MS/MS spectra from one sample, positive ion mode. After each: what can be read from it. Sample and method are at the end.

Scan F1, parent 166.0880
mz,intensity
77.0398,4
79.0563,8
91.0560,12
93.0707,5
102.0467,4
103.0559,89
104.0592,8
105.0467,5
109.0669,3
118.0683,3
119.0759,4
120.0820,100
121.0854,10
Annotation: Putatively Phenylalanine (C9H11NO2, [M+H]+): NC(Cc1ccccc1)C(=O)O Stereochemistry is not determined. Class: Carboxylic acids and derivatives. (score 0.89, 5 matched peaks). Retention 0.5 min.
Fragment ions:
79.0563 = C6H7+ (C3H5NO2 lost)
91.0560 = C7H7+ benzyl/tropylium
93.0707 = C7H9+ (C2H3NO2 lost)
103.0559 = C8H7+ (CH5NO2 lost)
120.0820 = C8H10N+ phenylalanine immonium

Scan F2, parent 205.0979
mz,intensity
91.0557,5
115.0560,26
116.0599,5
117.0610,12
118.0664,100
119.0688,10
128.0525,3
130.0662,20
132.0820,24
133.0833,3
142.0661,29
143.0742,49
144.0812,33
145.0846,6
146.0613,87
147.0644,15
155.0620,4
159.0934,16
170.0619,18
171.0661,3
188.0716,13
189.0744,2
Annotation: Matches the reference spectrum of Tryptophan. Formula C11H12N2O2, ion [M+H]+, structure NC(Cc1c[nH]c2ccccc12)C(=O)O. Regioisomers cannot be ruled out by MS2. Compound class: Indoles and derivatives. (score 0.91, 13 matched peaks). Retention 0.9 min.
Fragment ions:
91.0557 = C7H7+
115.0560 = C9H7+ (C2H6N2O2 lost)
118.0664 = C8H8N+ (C3H5NO2 lost)
130.0662 = C9H8N+ indolylmethyl (quinolinium)
132.0820 = C9H10N+ (C2H3NO2 lost)
142.0661 = C10H8N+ (CH5NO2 lost)
144.0812 = C10H10N+ (CH3NO2 lost)
146.0613 = C9H8NO+ (C2H5NO lost)
159.0934 = C10H11N2+ tryptophan immonium
170.0619 = C11H8NO+ (H2O + NH3 lost)
188.0716 = C11H10NO2+ (NH3 lost)

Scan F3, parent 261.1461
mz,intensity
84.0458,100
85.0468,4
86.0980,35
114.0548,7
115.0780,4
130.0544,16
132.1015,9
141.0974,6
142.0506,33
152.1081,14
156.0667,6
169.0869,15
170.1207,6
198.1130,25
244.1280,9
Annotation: [M+H]+ of C11H20N2O5: gamma-Glutamylleucine, CC(C)CC(NC(=O)CCC(N)C(=O)O)C(=O)O, or an isomer much like it. Likely class: Carboxylic acids and derivatives. Retention 1.1 min.
Possible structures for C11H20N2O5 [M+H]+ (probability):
gamma-Glutamylleucine, CC(C)CC(NC(=O)CCC(N)C(=O)O)C(=O)O, p=47%
gamma-Glu-Ile, CCC(C)C(NC(=O)CCC(N)C(=O)O)C(=O)O, p=5%
CC(C)CC(NC(CCC(N)=O)C(=O)O)C(=O)O, p=4%
Glu-Leu, CC(C)CC(NC(=O)C(N)CCC(=O)O)C(=O)O, p=3%
other, p=41%
Fragment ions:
84.0458 = C4H6NO+
86.0980 = C5H12N+
114.0548 = C5H8NO2+
132.1015 = C6H14NO2+
142.0506 = C6H8NO3+
152.1081 = C9H14NO+
156.0667 = C7H10NO3+
169.0869 = C9H13O3+ (C2H8N2O2 lost)
170.1207 = C9H16NO2+ (C2H5NO3 lost)
198.1130 = C10H16NO3+ (CH5NO2 lost)

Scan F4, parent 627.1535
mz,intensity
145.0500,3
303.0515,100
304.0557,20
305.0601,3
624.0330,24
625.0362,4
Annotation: Composition C27H31O17+; not identified further. Likely class: Flavonoids. Retention 3.6 min.
Possible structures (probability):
Delphinidin 3,5-diglucoside, OCC1OC(Oc2cc3c(OC4OC(CO)C(O)C(O)C4O)cc(O)cc3[o+]c2-c2cc(O)c(O)c(O)c2)C(O)C(O)C1O as [M]+, p=18%
q-Gal-glu, O=c1c(OC2OC(CO)C(O)C(O)C2O)c(-c2ccc(O)c(O)c2)oc2cc(OC3OC(CO)C(O)C(O)C3O)cc(O)c12 as [M+H]+, p=8%
other, p=74%
Fragment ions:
303.0515 = C15H11O7+

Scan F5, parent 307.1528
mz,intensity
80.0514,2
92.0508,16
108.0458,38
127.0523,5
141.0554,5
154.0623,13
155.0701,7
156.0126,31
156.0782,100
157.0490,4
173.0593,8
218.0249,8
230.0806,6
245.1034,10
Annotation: Unknown. Retention 4.3 min.

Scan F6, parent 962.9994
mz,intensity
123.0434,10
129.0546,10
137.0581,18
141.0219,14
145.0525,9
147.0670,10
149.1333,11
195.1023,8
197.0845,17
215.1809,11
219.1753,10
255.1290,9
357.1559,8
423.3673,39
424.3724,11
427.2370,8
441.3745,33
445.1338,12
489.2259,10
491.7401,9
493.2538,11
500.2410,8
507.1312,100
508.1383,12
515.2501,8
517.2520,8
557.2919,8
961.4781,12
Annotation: Unassigned. Retention 5.8 min.

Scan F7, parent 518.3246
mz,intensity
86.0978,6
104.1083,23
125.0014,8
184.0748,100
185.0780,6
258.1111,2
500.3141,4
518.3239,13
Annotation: Level 3: LPC 18:3 | C26H48NO7P | [M+H]+. Retention 6.5 min.
Fragment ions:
86.0978 = C5H12N+
104.1083 = C5H14NO+
125.0014 = C2H6O4P+
184.0748 = C5H15NO4P+
500.3141 = C26H47NO6P+ (H2O lost)
518.3239 = precursor

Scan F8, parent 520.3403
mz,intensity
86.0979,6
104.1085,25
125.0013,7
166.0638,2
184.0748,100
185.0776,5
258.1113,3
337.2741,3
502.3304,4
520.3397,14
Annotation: Lipid: LPC 18:2 (C26H50NO7P, [M+H]+). The chain is known only by its carbons and double bonds. Retention 6.8 min.
Fragment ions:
86.0979 = C5H12N+
104.1085 = C5H14NO+
125.0013 = C2H6O4P+
184.0748 = C5H15NO4P+
502.3304 = C26H49NO6P+ (H2O lost)
520.3397 = precursor

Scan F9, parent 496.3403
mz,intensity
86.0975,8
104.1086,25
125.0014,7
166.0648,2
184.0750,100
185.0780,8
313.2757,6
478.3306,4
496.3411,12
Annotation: lysophosphatidylcholine; LPC 16:0; C24H50NO7P; [M+H]+. Retention 7.0 min.
Fragment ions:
86.0975 = C5H12N+
104.1086 = C5H14NO+
125.0014 = C2H6O4P+
184.0750 = C5H15NO4P+
313.2757 = C19H37O3+
478.3306 = C24H49NO6P+ (H2O lost)
496.3411 = precursor

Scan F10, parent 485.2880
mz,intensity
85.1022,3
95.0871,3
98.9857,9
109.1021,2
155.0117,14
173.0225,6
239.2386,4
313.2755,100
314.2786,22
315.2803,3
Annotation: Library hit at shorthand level: LPG 16:0 | C22H45O9P | [M+H]+. Belongs to lysophosphatidylglycerol. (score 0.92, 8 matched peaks). Retention 7.1 min.
Fragment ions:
109.1021 = C8H13+
155.0117 = C3H8O5P+
173.0225 = C3H10O6P+
239.2386 = C16H31O+
313.2755 = C19H37O3+

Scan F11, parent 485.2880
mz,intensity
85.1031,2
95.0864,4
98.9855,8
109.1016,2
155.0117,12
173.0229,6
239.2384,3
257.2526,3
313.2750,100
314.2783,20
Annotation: LPG 16:0, C22H45O9P, [M+H]+ (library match). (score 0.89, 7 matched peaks). Retention 7.1 min.
Fragment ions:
109.1016 = C8H13+
155.0117 = C3H8O5P+
173.0229 = C3H10O6P+
239.2384 = C16H31O+
313.2750 = C19H37O3+

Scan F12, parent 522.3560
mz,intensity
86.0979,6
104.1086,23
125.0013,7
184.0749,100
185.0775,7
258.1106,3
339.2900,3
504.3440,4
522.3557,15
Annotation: Fragments are those of a lysophosphatidylcholine. Mass fits LPC 18:1, C26H52NO7P, as [M+H]+. Retention 7.2 min.
Fragment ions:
86.0979 = C5H12N+
104.1086 = C5H14NO+
125.0013 = C2H6O4P+
184.0749 = C5H15NO4P+
504.3440 = C26H51NO6P+ (H2O lost)
522.3557 = precursor

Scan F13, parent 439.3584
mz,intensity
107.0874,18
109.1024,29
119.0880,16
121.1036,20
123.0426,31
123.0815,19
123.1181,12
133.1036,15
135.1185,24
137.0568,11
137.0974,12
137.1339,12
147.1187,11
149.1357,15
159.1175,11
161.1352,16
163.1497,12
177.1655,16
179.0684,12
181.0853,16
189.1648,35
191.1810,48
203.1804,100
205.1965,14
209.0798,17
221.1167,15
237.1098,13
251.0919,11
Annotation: Composition C30H47O2+; not identified further. Likely class: Prenol lipids. Retention 9.1 min.
Fragment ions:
107.0874 = C8H11+
109.1024 = C8H13+
119.0880 = C9H11+
121.1036 = C9H13+
123.1181 = C9H15+
133.1036 = C10H13+
135.1185 = C10H15+
137.0974 = C9H13O+
137.1339 = C10H17+
147.1187 = C11H15+
149.1357 = C11H17+
159.1175 = C12H15+
161.1352 = C12H17+
163.1497 = C12H19+
177.1655 = C13H21+
189.1648 = C14H21+
191.1810 = C14H23+
203.1804 = C15H23+
205.1965 = C15H25+

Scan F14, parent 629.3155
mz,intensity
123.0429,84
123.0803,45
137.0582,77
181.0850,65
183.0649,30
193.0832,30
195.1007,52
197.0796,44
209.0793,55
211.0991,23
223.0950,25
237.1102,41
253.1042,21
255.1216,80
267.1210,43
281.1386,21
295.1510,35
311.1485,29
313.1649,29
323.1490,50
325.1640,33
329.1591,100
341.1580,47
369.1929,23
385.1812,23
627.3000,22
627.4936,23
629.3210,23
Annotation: No confident match or formula. Retention 9.5 min.

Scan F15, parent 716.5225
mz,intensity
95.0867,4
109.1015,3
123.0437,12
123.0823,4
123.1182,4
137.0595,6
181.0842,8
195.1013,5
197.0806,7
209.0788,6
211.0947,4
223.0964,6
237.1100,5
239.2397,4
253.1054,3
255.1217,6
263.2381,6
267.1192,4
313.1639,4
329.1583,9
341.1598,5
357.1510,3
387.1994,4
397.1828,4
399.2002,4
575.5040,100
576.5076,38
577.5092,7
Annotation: Lipid: PE 34:2 (C39H74NO8P, [M+H]+). Retention 9.7 min.
Fragment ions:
95.0867 = C7H11+
223.0964 = C12H15O4+
239.2397 = C16H31O+
263.2381 = C18H31O+

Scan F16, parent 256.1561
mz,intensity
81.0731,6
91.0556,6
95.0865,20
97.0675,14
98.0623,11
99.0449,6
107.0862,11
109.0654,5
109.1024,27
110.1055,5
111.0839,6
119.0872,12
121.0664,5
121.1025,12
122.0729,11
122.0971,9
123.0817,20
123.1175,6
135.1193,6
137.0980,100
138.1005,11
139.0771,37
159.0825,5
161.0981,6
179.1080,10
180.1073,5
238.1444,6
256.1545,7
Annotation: Composition C13H22NO4+; not identified further. Retention 10.5 min.
Fragment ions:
91.0556 = C7H7+
95.0865 = C7H11+
97.0675 = C6H9O+
98.0623 = C5H8NO+
99.0449 = C5H7O2+
107.0862 = C8H11+
109.0654 = C7H9O+
109.1024 = C8H13+
119.0872 = C9H11+
121.0664 = C8H9O+
121.1025 = C9H13+
122.0971 = C8H12N+
123.1175 = C9H15+
135.1193 = C10H15+
137.0980 = C9H13O+
139.0771 = C8H11O2+
159.0825 = C11H11O+ (C2H11NO3 lost)
161.0981 = C11H13O+ (C2H9NO3 lost)
238.1444 = C13H20NO3+ (H2O lost)
256.1545 = precursor

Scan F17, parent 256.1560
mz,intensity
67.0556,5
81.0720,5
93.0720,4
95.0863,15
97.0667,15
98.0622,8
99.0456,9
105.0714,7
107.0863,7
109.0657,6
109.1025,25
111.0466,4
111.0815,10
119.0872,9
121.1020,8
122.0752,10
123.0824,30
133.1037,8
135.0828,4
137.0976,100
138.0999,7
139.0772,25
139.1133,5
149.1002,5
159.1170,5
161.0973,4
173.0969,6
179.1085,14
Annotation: Composition C13H22NO4+; not identified further. Retention 10.5 min.
Fragment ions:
67.0556 = C5H7+
81.0720 = C6H9+
93.0720 = C7H9+
95.0863 = C7H11+
97.0667 = C6H9O+
98.0622 = C5H8NO+
99.0456 = C5H7O2+
105.0714 = C8H9+
107.0863 = C8H11+
109.0657 = C7H9O+
109.1025 = C8H13+
111.0466 = C6H7O2+
111.0815 = C7H11O+
119.0872 = C9H11+
121.1020 = C9H13+
133.1037 = C10H13+
135.0828 = C9H11O+
137.0976 = C9H13O+
139.0772 = C8H11O2+
139.1133 = C9H15O+
159.1170 = C12H15+ (CH7NO4 lost)
161.0973 = C11H13O+ (C2H9NO3 lost)
173.0969 = C12H13O+ (CH9NO3 lost)

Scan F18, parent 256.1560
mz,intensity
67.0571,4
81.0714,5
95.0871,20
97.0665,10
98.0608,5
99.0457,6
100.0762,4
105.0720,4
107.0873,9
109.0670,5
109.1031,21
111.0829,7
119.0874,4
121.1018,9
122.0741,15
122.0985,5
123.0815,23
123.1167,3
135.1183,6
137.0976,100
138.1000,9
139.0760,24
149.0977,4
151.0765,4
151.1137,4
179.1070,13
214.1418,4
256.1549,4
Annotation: Composition C13H22NO4+; not identified further. Retention 10.8 min.
Fragment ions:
81.0714 = C6H9+
95.0871 = C7H11+
97.0665 = C6H9O+
98.0608 = C5H8NO+
99.0457 = C5H7O2+
107.0873 = C8H11+
109.0670 = C7H9O+
109.1031 = C8H13+
111.0829 = C7H11O+
119.0874 = C9H11+
121.1018 = C9H13+
122.0985 = C8H12N+
135.1183 = C10H15+
137.0976 = C9H13O+
139.0760 = C8H11O2+
151.0765 = C9H11O2+
151.1137 = C10H15O+
256.1549 = precursor

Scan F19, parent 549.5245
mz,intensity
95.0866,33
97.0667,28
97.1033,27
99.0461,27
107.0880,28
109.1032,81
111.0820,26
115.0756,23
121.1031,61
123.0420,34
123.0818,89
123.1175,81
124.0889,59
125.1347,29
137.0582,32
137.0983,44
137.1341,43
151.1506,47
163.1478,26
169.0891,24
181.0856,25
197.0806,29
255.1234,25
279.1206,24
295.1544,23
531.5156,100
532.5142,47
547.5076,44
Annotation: Precursor ion composition C36H69O3+; no structure assigned. Retention 10.9 min.
Fragment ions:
95.0866 = C7H11+
97.0667 = C6H9O+
97.1033 = C7H13+
99.0461 = C5H7O2+
107.0880 = C8H11+
109.1032 = C8H13+
111.0820 = C7H11O+
115.0756 = C6H11O2+
121.1031 = C9H13+
123.1175 = C9H15+
125.1347 = C9H17+
137.0983 = C9H13O+
137.1341 = C10H17+
151.1506 = C11H19+
163.1478 = C12H19+
169.0891 = C9H13O3+
531.5156 = C36H67O2+ (H2O lost)

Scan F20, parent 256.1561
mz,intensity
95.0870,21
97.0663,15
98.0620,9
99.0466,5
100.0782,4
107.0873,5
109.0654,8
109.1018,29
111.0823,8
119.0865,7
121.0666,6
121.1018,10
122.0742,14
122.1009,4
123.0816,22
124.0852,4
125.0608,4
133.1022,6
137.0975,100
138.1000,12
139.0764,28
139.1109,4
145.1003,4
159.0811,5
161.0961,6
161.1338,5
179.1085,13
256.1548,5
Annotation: Composition C13H22NO4+; not identified further. Retention 10.9 min.
Fragment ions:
95.0870 = C7H11+
97.0663 = C6H9O+
98.0620 = C5H8NO+
99.0466 = C5H7O2+
107.0873 = C8H11+
109.0654 = C7H9O+
109.1018 = C8H13+
111.0823 = C7H11O+
119.0865 = C9H11+
121.0666 = C8H9O+
121.1018 = C9H13+
125.0608 = C7H9O2+
133.1022 = C10H13+
137.0975 = C9H13O+
139.0764 = C8H11O2+
159.0811 = C11H11O+ (C2H11NO3 lost)
161.0961 = C11H13O+ (C2H9NO3 lost)
161.1338 = C12H17+ (CH5NO4 lost)
256.1548 = precursor

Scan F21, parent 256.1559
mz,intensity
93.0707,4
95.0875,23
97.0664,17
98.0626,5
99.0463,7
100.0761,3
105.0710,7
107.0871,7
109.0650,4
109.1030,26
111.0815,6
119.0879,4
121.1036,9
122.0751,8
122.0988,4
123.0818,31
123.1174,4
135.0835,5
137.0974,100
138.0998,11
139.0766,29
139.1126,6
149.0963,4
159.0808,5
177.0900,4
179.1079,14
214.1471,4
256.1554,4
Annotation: Composition C13H22NO4+; not identified further. Retention 11.0 min.
Fragment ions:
93.0707 = C7H9+
95.0875 = C7H11+
97.0664 = C6H9O+
98.0626 = C5H8NO+
99.0463 = C5H7O2+
105.0710 = C8H9+
107.0871 = C8H11+
109.1030 = C8H13+
111.0815 = C7H11O+
121.1036 = C9H13+
122.0988 = C8H12N+
135.0835 = C9H11O+
137.0974 = C9H13O+
139.0766 = C8H11O2+
139.1126 = C9H15O+
149.0963 = C10H13O+
159.0808 = C11H11O+ (C2H11NO3 lost)
256.1554 = precursor

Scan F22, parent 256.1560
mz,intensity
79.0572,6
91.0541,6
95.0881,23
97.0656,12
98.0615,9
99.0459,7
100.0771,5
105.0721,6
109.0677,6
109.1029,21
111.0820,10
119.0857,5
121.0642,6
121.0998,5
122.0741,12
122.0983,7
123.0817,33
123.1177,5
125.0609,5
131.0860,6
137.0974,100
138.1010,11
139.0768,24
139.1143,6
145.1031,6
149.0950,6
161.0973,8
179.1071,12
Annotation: Composition C13H22NO4+; not identified further. Retention 11.5 min.
Fragment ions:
91.0541 = C7H7+
95.0881 = C7H11+
97.0656 = C6H9O+
98.0615 = C5H8NO+
99.0459 = C5H7O2+
100.0771 = C5H10NO+
105.0721 = C8H9+
109.0677 = C7H9O+
109.1029 = C8H13+
111.0820 = C7H11O+
119.0857 = C9H11+
121.0642 = C8H9O+
122.0983 = C8H12N+
123.1177 = C9H15+
125.0609 = C7H9O2+
131.0860 = C10H11+
137.0974 = C9H13O+
139.0768 = C8H11O2+
139.1143 = C9H15O+
145.1031 = C11H13+
161.0973 = C11H13O+ (C2H9NO3 lost)

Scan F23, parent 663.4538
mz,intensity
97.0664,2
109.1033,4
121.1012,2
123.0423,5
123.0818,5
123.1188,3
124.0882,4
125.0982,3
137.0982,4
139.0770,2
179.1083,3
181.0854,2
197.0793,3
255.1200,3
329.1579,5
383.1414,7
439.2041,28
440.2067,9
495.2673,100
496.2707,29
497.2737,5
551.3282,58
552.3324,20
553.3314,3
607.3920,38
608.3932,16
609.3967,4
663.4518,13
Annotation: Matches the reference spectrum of Tris(2,4-di-tert-butylphenyl)phosphate. Formula C42H63O4P, ion [M+H]+, structure CC(C)(C)c1ccc(OP(=O)(Oc2ccc(C(C)(C)C)cc2C(C)(C)C)Oc2ccc(C(C)(C)C)cc2C(C)(C)C)c(C(C)(C)C)c1. (Organic acids and derivatives > Organic phosphoric acids and derivatives). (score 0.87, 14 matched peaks). Retention 11.5 min.
Fragment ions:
383.1414 = C22H24O4P+
439.2041 = C26H32O4P+
495.2673 = C30H40O4P+
551.3282 = C34H48O4P+
607.3920 = C38H56O4P+ (C4H8 lost)

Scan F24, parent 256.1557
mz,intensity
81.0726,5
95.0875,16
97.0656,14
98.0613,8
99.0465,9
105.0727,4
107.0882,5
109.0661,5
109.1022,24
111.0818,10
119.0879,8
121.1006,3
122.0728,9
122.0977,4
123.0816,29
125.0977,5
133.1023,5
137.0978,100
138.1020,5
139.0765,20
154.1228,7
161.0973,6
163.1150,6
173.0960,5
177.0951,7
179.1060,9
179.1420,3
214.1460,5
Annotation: Composition C13H22NO4+; not identified further. Retention 12.0 min.
Fragment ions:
95.0875 = C7H11+
97.0656 = C6H9O+
98.0613 = C5H8NO+
99.0465 = C5H7O2+
105.0727 = C8H9+
107.0882 = C8H11+
109.0661 = C7H9O+
109.1022 = C8H13+
111.0818 = C7H11O+
119.0879 = C9H11+
122.0977 = C8H12N+
125.0977 = C8H13O+
133.1023 = C10H13+
137.0978 = C9H13O+
139.0765 = C8H11O2+
154.1228 = C9H16NO+
161.0973 = C11H13O+ (C2H9NO3 lost)
163.1150 = C11H15O+ (C2H7NO3 lost)
173.0960 = C12H13O+ (CH9NO3 lost)
214.1460 = C11H20NO3+ (C2H2O lost)

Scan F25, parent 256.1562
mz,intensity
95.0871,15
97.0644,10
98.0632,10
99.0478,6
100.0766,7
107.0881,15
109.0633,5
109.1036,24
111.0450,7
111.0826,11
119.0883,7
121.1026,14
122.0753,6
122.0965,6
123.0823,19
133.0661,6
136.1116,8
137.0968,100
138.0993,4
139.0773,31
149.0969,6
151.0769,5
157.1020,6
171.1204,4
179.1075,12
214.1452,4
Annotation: Composition C13H22NO4+; not identified further. Retention 12.1 min.
Fragment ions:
95.0871 = C7H11+
97.0644 = C6H9O+
100.0766 = C5H10NO+
107.0881 = C8H11+
109.1036 = C8H13+
111.0450 = C6H7O2+
111.0826 = C7H11O+
119.0883 = C9H11+
121.1026 = C9H13+
122.0965 = C8H12N+
133.0661 = C9H9O+
136.1116 = C9H14N+
137.0968 = C9H13O+
139.0773 = C8H11O2+
149.0969 = C10H13O+
151.0769 = C9H11O2+
157.1020 = C12H13+ (CH9NO4 lost)
214.1452 = C11H20NO3+ (C2H2O lost)

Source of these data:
Species named by the depositors: Homo sapiens
MS platform: maXis II
This injection: material: cowpea; food description: DAGBANTUYA
Project: Foodomics - Workshop Dataset
Accession: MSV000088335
